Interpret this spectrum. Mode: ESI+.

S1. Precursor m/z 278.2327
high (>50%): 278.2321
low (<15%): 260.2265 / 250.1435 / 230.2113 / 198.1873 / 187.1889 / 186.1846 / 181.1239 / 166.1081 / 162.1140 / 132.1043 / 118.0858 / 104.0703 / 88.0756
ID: Ion formula C14H32NO4+; adduct and structure open. tR 2.7 min.
Annotated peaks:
278.2321: precursor
230.2113: C13H28NO2+ (loss of CH4O2)
186.1846: C11H24NO+ (loss of C3H8O3)
166.1081: C6H16NO4+
118.0858: C5H12NO2+
104.0703: C4H10NO2+
88.0756: C4H10NO+
Structure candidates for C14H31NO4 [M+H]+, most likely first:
3-[2,3-dihydroxypropyl(octyl)amino]propane-1,2-diol, CCCCCCCCN(CC(O)CO)CC(O)CO, p=22%
CCCCCCCC[N+]([O-])(CCO)CCOCCO (in silico), p=14%
something else, p=64%

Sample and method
Species: Homo sapiens
Instrument: maXis
Method: RP C18 LC-MS/MS positive, maXis qTOF
Material: feces (swab extract)
Extract: 90% ethanol
Dataset: AMG 500 antibiotics 09222016
